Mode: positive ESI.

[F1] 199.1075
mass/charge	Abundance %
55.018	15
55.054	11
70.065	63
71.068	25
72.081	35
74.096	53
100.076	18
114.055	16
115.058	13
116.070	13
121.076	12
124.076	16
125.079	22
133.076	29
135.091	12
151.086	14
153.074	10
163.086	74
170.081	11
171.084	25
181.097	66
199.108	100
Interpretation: C9H15N2O3+; most likely C9H14N2O3 as [M+H]+. No structure assigned. Retention time: 1.4 min.
Structure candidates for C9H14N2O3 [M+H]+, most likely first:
- 2-Methyl-3-(2',3',4'-trihydroxybutyl)pyrazine, Cc1nccnc1CC(O)C(O)CO: 19%
- OCCc1cnc(CCO)c(CO)n1 (in silico): 4%
- 4-(6-methylpyrazin-2-yl)butane-1,2,3-triol, Cc1cncc(CC(O)C(O)CO)n1: 3%
- not listed: 74%

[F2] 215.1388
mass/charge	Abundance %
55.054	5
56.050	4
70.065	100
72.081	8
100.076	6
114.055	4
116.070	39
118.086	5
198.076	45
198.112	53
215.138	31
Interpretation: Main product ions: 198.112 C10H16NO3+, 116.070 C5H10NO2+, 72.081 C4H10N+, 70.065 C4H8N+. C10H19N2O3+; most likely C10H18N2O3 as [M+H]+. No structure assigned. Class: Carboxylic acids and derivatives. Retention time: 1.1 min.
Structure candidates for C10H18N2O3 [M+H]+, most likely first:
- 1-(5-aminopentanoyl)pyrrolidine-2-carboxylic acid, NCCCCC(=O)N1CCCC1C(=O)O (in silico): 19%
- not listed: 81%

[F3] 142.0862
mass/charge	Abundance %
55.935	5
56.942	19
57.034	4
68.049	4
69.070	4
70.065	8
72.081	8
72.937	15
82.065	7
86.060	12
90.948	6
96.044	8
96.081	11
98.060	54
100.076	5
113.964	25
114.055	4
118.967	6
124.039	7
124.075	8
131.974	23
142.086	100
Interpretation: Ion formula C7H12NO2+; adduct and structure open. Retention time: 1.2 min.

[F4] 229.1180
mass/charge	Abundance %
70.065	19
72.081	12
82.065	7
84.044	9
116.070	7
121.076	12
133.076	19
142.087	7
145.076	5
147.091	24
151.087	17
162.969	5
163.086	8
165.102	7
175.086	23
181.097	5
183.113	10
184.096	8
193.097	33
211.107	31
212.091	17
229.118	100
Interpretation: Peaks explained: 211.107 C10H15N2O3+, 193.097 C10H13N2O2+. C10H17N2O4+; most likely C10H16N2O4 as [M+H]+. No structure assigned. Retention time: 1.1 min.
Structure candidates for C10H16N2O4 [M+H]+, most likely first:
- 1-(5,6-dimethylpyrazin-2-yl)butane-1,2,3,4-tetrol, Cc1ncc(C(O)C(O)C(O)CO)nc1C: 7%
- OCC(O)Cc1cnc(CC(O)CO)cn1 (in silico): 3%
- not listed: 90%

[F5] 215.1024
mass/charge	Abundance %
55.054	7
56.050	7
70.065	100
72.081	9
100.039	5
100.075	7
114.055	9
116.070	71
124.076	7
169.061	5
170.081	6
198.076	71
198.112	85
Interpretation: C9H15N2O4+; most likely C9H14N2O4 as [M+H]+. No structure assigned. Retention time: 1.2 min.
Structure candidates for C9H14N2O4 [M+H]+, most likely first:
- NC(=O)CCC(=O)N1CCCC1C(=O)O (in silico): 18%
- not listed: 82%

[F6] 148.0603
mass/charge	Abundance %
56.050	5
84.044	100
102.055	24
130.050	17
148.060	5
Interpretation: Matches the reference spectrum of glutamic acid. Formula C5H9NO4, ion [M+H]+, structure NC(CCC(=O)O)C(=O)O. Regioisomers cannot be ruled out by MS2. Retention time: 1.1 min.

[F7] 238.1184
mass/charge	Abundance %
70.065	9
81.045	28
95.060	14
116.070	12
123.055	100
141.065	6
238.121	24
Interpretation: C11H16N3O3+; most likely C11H15N3O3 as [M+H]+. No structure assigned. Class: Carboxylic acids and derivatives. Retention time: 1.2 min.
Structure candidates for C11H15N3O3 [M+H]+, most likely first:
- O=C(O)C1CCCN1C(=O)CCc1c[nH]cn1 (in silico): 21%
- not listed: 79%

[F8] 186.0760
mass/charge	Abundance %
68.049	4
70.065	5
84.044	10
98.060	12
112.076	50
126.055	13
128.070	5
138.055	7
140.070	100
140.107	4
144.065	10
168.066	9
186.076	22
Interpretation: Assigned ions: 140.070 C7H10NO2+, 126.055 C6H8NO2+, 112.076 C6H10NO+. Ion formula C8H12NO4+; adduct and structure open. Retention time: 1.2 min.

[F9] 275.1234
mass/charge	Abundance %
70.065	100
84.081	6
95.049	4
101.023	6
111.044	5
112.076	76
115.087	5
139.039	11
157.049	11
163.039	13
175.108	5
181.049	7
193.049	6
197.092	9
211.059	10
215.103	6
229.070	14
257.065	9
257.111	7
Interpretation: C11H19N2O6+; most likely C11H18N2O6 as [M+H]+. No structure assigned. Retention time: 1.2 min.
Structure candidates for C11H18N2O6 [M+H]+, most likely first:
- CC(=O)NCCCC(NC(=O)CCC(=O)O)C(=O)O (in silico): 19%
- CC(=O)NC(CCCNC(=O)CCC(=O)O)C(=O)O (in silico): 5%
- not listed: 76%

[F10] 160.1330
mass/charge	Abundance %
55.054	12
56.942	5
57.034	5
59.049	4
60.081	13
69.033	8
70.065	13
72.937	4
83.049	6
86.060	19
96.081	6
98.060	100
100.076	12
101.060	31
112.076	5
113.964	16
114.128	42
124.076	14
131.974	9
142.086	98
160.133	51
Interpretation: Main product ions: 114.128 C7H16N+, 101.060 C5H9O2+, 98.060 C5H8NO+, 86.060 C4H8NO+, 70.065 C4H8N+, 60.081 C3H10N+. Ion formula C8H18NO2+; adduct and structure open. Retention time: 1.2 min.

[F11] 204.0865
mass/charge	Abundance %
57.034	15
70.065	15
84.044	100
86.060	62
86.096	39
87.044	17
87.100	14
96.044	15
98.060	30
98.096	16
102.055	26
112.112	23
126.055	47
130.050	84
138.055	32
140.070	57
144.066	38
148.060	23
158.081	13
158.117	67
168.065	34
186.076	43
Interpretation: Peaks explained: 186.076 C8H12NO4+, 140.070 C7H10NO2+, 130.050 C5H8NO3+, 126.055 C6H8NO2+, 86.060 C4H8NO+, 84.044 C4H6NO+. C8H14NO5+; most likely C8H13NO5 as [M+H]+. No structure assigned. Retention time: 1.2 min.
Structure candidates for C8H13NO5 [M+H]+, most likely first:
- 2-(propanoylamino)pentanedioic acid, CCC(=O)NC(CCC(=O)O)C(=O)O: 24%
- not listed: 76%

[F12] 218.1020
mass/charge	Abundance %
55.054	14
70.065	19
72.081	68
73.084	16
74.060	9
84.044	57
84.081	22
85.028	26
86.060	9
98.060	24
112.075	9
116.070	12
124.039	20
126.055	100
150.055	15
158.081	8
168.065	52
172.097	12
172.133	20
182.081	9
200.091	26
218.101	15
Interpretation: Ion formula C9H16NO5+; adduct and structure open. Retention time: 1.3 min.

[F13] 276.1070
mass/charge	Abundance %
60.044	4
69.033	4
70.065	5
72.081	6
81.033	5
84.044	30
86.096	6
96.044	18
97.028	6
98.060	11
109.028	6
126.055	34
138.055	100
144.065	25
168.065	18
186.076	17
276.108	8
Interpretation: Assigned ions: 144.065 C6H10NO3+, 138.055 C7H8NO2+, 126.055 C6H8NO2+, 84.044 C4H6NO+. Ion formula C11H18NO7+; adduct and structure open. Class: Organooxygen compounds. Retention time: 1.1 min.

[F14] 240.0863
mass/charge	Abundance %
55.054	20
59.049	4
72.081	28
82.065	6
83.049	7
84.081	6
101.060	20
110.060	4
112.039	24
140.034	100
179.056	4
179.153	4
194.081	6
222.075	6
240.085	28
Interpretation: Fragments: 140.034 C6H6NO3+, 112.039 C5H6NO2+, 72.081 C4H10N+, 55.054 C4H7+. Ion formula C11H14NO5+; adduct and structure open. Class: Pyridines and derivatives. Retention time: 1.1 min.

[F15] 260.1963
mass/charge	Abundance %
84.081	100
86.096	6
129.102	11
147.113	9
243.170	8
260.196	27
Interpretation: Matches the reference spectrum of H-Lys-Leu-OH. Formula C12H25N3O3, ion [M+H]+, structure C(CC(C)C)(NC(=O)C(N)CCCCN)C(=O)O. Ambiguous: Lysyl-Isoleucine (CCC(C)C(NC(=O)C(N)CCCCN)C(=O)O) fits too. Belongs to Carboxylic acids and derivatives. Retention time: 1.1 min.

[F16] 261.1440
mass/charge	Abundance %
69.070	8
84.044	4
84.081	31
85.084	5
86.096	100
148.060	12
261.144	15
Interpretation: Fragments: 148.060 C5H10NO4+, 86.096 C5H12N+, 84.081 C5H10N+. C11H20N2O5, [M+H]+: Leu-Glu or an isomer (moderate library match). CC(C)CC(N)C(=O)NC(CCC(=O)O)C(=O)O. Class: Organic acids and derivatives > Carboxylic acids and derivatives. Retention time: 1.1 min.

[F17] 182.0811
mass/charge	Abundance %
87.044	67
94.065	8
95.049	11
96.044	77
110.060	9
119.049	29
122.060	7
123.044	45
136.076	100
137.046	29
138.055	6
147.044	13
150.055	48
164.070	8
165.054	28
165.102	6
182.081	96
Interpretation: Main product ions: 136.076 C8H10NO+, 96.044 C5H6NO+. Ion formula C9H12NO3+; adduct and structure open. Retention time: 1.1 min.

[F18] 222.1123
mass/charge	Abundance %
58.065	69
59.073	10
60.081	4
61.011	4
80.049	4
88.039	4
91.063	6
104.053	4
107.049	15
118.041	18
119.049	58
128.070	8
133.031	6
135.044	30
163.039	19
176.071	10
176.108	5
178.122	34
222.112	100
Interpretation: Ion formula C12H16NO3+; adduct and structure open. Retention time: 1.3 min.

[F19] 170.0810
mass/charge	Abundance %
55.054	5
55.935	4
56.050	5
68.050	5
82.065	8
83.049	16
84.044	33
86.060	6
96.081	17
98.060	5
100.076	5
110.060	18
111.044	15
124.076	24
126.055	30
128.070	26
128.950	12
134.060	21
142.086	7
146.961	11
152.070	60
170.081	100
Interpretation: Peaks explained: 152.070 C8H10NO2+, 128.070 C6H10NO2+, 126.055 C6H8NO2+, 84.044 C4H6NO+. Ion formula C8H12NO3+; adduct and structure open. Possibly formed in the source. Retention time: 1.2 min.

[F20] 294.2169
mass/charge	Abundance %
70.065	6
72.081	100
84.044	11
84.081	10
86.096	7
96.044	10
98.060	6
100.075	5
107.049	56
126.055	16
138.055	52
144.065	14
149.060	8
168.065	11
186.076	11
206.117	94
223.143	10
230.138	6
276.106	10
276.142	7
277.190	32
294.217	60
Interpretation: Fragments: 206.117 C12H16NO2+, 138.055 C7H8NO2+, 107.049 C7H7O+, 72.081 C4H10N+. Ion formula C16H28N3O2+; adduct and structure open. Retention time: 1.1 min.

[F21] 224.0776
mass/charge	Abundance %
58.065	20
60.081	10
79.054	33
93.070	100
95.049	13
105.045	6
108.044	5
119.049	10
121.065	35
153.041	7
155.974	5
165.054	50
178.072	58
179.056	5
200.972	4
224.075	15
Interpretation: C8H10N5O3+; most likely C8H9N5O3 as [M+H]+. No structure assigned. Retention time: 1.2 min.
Structure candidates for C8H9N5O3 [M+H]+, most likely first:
- 2-[(6-oxo-1,7-dihydropurin-2-yl)amino]propanoic acid, CC(Nc1nc2nc[nH]c2c(=O)[nH]1)C(=O)O: 49%
- CC1(O)Nc2nc3nc[nH]c3c(=O)n2C1O: 4%
- not listed: 47%

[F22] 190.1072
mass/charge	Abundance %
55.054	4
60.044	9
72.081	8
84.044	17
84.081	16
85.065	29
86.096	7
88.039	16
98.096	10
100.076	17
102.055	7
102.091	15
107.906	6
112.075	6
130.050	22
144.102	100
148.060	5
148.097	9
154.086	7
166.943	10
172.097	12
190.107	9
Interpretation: Assigned ions: 144.102 C7H14NO2+, 130.050 C5H8NO3+, 85.065 C5H9O+. Ion formula C8H16NO4+; adduct and structure open. Retention time: 1.3 min.

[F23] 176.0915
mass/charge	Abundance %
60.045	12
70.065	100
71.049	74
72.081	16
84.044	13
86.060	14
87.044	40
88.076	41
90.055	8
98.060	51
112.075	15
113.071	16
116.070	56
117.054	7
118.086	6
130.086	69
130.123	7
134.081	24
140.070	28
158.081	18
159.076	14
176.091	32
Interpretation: C7H14NO4+; most likely C7H13NO4 as [M+H]+. No structure assigned. Retention time: 1.1 min.

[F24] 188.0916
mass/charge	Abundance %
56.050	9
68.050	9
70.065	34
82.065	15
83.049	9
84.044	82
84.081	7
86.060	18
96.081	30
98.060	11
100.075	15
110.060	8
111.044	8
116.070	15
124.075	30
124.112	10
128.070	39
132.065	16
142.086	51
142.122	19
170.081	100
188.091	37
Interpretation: C8H14NO4+; most likely C8H13NO4 as [M+H]+. No structure assigned. Retention time: 1.2 min.

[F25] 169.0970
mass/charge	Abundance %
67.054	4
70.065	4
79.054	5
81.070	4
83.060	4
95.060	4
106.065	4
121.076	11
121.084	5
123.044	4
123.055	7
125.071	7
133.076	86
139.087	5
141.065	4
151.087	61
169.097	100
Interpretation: Ion formula C8H13N2O2+; adduct and structure open. Retention time: 1.4 min.

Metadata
Sample origin: Mus musculus
Instrument: Q Exactive
Preparation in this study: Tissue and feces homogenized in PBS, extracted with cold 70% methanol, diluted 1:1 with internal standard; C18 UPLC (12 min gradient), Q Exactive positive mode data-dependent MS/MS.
Material: feces
Extract: 70% methanol
Genotype: wild type
Project: BAAT knockout mouse metabolome
